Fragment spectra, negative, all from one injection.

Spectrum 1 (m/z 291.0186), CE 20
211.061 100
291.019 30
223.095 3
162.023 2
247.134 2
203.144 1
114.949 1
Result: Ion formula C10H11O8S-; adduct and structure open.
Annotated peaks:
211.061 C10H11O5- (SO3 lost)
291.019 precursor

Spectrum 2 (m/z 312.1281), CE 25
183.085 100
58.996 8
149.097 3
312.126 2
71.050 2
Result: C15H22NO4S-; most likely C15H23NO4S as [M-H]-. No structure assigned. Class: Carboxylic acids and derivatives.
Annotated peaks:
58.996 C2H3S-
183.085 C10H15OS- (C5H7NO3 lost)
312.126 precursor

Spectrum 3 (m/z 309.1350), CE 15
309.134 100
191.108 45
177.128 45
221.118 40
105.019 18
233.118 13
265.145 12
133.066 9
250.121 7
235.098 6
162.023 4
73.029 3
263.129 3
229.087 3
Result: Ion formula C16H21O6-; adduct and structure open.
Annotated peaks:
73.029 C3H5O2-
105.019 C3H5O4-
133.066 C9H9O- (C7H12O5 lost)
177.128 C12H17O- (C4H4O5 lost)
191.108 C12H15O2- (C4H6O4 lost)
221.118 C13H17O3- (C3H4O3 lost)
229.087 C14H13O3- (C2H8O3 lost)
233.118 C14H17O3- (C2H4O3 lost)
235.098 C13H15O4- (C3H6O2 lost)
250.121 C14H18O4-•
263.129 C15H19O4- (CH2O2 lost)
265.145 C15H21O4- (CO2 lost)
309.134 precursor

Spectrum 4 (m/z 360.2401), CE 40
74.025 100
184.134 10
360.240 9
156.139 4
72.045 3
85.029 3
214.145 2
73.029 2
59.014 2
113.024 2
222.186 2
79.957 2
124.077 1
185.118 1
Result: C18H34NO6-; most likely C18H35NO6 as [M-H]-. No structure assigned.
Chance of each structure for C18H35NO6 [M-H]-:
O=C(O)CNC(=O)CCCCCCCC(O)C(O)CCCCCCO (in silico) 0.15
other 0.85
Annotated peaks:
74.025 C2H4NO2-
184.134 C10H18NO2- (C8H16O4 lost)
360.240 precursor

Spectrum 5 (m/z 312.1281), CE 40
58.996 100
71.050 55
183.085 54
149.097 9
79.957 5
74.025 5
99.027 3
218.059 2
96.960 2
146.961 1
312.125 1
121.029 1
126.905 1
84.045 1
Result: C15H22NO4S-; most likely C15H23NO4S as [M-H]-. No structure assigned.
Annotated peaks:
58.996 C2H3S-
71.050 C4H7O-
74.025 C2H4NO2-
149.097 C10H13O- (C5H9NO3S lost)
183.085 C10H15OS- (C5H7NO3 lost)
312.125 precursor

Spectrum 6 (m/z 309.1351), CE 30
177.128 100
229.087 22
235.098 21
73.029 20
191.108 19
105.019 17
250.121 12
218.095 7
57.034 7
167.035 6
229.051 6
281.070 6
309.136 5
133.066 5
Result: Ion formula C16H21O6-; adduct and structure open.
Annotated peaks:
57.034 C3H5O-
73.029 C3H5O2-
105.019 C3H5O4-
133.066 C9H9O- (C7H12O5 lost)
167.035 C8H7O4- (C8H14O2 lost)
177.128 C12H17O- (C4H4O5 lost)
191.108 C12H15O2- (C4H6O4 lost)
229.051 C13H9O4- (C3H12O2 lost)
229.087 C14H13O3- (C2H8O3 lost)
235.098 C13H15O4- (C3H6O2 lost)
250.121 C14H18O4-•
309.136 precursor

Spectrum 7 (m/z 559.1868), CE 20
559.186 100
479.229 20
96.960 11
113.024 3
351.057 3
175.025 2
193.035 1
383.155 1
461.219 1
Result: C25H35O12S-; most likely C25H36O12S as [M-H]-. No structure assigned.
Annotated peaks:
96.960 HO4S-
113.024 C5H5O3-
175.025 C6H7O6-
193.035 C6H9O7-
351.057 C12H15O12-
479.229 C25H35O9- (SO3 lost)
559.186 precursor

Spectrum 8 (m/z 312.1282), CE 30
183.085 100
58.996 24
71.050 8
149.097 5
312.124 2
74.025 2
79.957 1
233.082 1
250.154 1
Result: C15H22NO4S-; most likely C15H23NO4S as [M-H]-. No structure assigned.
Annotated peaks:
58.996 C2H3S-
71.050 C4H7O-
149.097 C10H13O- (C5H9NO3S lost)
183.085 C10H15OS- (C5H7NO3 lost)
312.124 precursor

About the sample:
Organism listed for the study: Homo sapiens
Title: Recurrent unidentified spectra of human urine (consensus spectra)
